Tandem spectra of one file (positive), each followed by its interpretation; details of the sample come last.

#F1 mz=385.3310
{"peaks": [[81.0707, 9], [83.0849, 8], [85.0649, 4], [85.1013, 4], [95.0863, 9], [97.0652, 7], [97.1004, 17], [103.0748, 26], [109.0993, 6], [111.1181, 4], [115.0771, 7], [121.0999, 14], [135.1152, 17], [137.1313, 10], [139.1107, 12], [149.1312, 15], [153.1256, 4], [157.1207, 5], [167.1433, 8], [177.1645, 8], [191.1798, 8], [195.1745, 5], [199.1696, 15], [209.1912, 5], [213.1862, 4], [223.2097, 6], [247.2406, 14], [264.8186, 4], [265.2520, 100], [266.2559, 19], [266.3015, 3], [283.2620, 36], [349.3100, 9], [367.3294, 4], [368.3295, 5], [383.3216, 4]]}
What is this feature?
Ion C23H45O4+, likely [M+H]+ of C23H44O4; structure open. Likely class: Fatty Acyls. It comes off at 7.9 min.
Annotated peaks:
349.3100 = C23H41O2+ (2 H2O lost)
283.2620 = C18H35O2+ (C5H10O2 lost)
265.2520 = C18H33O+ (C5H12O3 lost)
199.1696 = C12H23O2+ (C11H22O2 lost)
195.1745 = C13H23O+ (C10H22O3 lost)
191.1798 = C14H23+ (C9H22O4 lost)
177.1645 = C13H21+
167.1433 = C11H19O+
157.1207 = C9H17O2+
149.1312 = C11H17+
139.1107 = C9H15O+
137.1313 = C10H17+
121.0999 = C9H13+
103.0748 = C5H11O2+
97.1004 = C7H13+
97.0652 = C6H9O+
95.0863 = C7H11+
85.1013 = C6H13+
85.0649 = C5H9O+
83.0849 = C6H11+
81.0707 = C6H9+
Chance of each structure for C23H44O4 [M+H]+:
9-pentanoyloxyoctadecanoic acid, CCCCCCCCCC(CCCCCCCC(=O)O)OC(=O)CCCC: 0.20
12-pentanoyloxyoctadecanoic acid, CCCCCCC(CCCCCCCCCCC(=O)O)OC(=O)CCCC: 0.08
12-(3-methylbutanoyloxy)octadecanoic acid, CCCCCCC(CCCCCCCCCCC(=O)O)OC(=O)CC(C)C: 0.05
12-(oxan-2-yloxy)octadecanoic acid, CCCCCCC(CCCCCCCCCCC(=O)O)OC1CCCCO1: 0.04
something else: 0.63

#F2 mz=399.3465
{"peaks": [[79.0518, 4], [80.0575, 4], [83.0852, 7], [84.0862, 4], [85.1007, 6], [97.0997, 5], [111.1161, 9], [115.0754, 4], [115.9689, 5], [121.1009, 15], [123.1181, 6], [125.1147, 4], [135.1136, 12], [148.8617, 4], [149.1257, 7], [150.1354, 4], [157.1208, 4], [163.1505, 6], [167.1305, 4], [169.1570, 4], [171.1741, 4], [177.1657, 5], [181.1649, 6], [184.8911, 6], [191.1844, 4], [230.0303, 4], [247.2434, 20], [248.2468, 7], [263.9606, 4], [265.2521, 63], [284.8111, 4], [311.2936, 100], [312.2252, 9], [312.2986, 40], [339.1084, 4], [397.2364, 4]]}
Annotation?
Composition C24H47O4+; not identified further. Likely class: Fatty Acyls. It comes off at 8.7 min.
Annotated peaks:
311.2936 = C20H39O2+ (C4H8O2 lost)
265.2521 = C18H33O+ (C6H14O3 lost)
169.1570 = C11H21O+
121.1009 = C9H13+
111.1161 = C8H15+
97.0997 = C7H13+
85.1007 = C6H13+
83.0852 = C6H11+
Chance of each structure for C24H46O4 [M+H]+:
2,2-bis(hydroxymethyl)butyl (Z)-octadec-9-enoate, CCCCCCCCC=CCCCCCCCC(=O)OCC(CC)(CO)CO: 0.14
2-(2-ethenoxyethoxy)ethyl octadecanoate, C=COCCOCCOC(=O)CCCCCCCCCCCCCCCCC: 0.09
2-butanoyloxyethyl octadecanoate, CCCCCCCCCCCCCCCCCC(=O)OCCOC(=O)CCC: 0.04
something else: 0.73

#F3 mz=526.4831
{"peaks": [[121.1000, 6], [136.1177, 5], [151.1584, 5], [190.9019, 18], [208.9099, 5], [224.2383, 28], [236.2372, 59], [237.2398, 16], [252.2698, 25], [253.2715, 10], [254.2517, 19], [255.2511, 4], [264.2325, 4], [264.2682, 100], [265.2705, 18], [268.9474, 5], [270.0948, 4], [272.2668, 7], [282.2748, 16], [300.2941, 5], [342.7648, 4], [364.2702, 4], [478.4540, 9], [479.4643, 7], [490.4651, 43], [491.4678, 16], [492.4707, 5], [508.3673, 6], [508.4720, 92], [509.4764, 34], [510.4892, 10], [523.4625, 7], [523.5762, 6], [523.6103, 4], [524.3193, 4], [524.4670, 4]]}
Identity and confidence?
Composition C32H64NO4+; not identified further. It comes off at 8.9 min.
Annotated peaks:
508.4720 = C32H62NO3+ (H2O lost)
264.2682 = C18H34N+
252.2698 = C17H34N+
236.2372 = C16H30N+
224.2383 = C15H30N+
121.1000 = C9H13+

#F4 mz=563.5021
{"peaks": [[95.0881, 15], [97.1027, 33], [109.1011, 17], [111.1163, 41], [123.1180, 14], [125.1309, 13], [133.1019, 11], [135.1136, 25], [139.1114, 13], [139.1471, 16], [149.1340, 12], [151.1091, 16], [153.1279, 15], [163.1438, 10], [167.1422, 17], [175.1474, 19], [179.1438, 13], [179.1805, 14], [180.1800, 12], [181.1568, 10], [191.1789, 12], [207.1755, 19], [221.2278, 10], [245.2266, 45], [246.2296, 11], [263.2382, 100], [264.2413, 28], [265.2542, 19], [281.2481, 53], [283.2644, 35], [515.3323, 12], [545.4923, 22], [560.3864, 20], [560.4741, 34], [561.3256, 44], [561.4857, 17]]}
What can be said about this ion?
Composition C36H67O4+; not identified further. Likely class: Fatty Acyls. It comes off at 10.1 min.
Annotated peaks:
545.4923 = C36H65O3+ (H2O lost)
283.2644 = C18H35O2+
281.2481 = C18H33O2+
263.2382 = C18H31O+
245.2266 = C18H29+
207.1755 = C14H23O+
191.1789 = C14H23+
181.1568 = C12H21O+
179.1438 = C12H19O+
175.1474 = C13H19+
167.1422 = C11H19O+
153.1279 = C10H17O+
139.1471 = C10H19+
139.1114 = C9H15O+
133.1019 = C10H13+
125.1309 = C9H17+
111.1163 = C8H15+
109.1011 = C8H13+

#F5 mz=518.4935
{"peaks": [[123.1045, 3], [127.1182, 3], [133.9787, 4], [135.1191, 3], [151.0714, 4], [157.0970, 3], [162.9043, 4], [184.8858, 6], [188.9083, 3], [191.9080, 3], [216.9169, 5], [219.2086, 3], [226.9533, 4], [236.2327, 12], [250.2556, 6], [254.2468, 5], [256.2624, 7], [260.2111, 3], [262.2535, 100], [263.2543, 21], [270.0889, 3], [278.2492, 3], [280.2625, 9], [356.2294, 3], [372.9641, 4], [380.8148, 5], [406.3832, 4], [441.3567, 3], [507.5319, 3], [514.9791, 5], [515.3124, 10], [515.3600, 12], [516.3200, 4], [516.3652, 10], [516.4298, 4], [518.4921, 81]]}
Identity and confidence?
Composition C34H64NO2+; not identified further. It comes off at 9.3 min.
Annotated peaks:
518.4921 = C34H64NO2+ (precursor)
280.2625 = C18H34NO+
262.2535 = C18H32N+
256.2624 = C16H34NO+
254.2468 = C16H32NO+

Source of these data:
Species: Homo sapiens
Instrument: impact
Preparation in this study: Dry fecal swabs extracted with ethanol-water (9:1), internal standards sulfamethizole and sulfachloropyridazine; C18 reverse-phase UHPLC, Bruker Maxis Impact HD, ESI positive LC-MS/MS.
Material: feces
Extract: ethanol-water (9:1)
Time: day 2
Method: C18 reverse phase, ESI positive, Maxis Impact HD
Clinical group: healthy
Study: Malawi Legume Study
Tags: Stool, metabolomics
MassIVE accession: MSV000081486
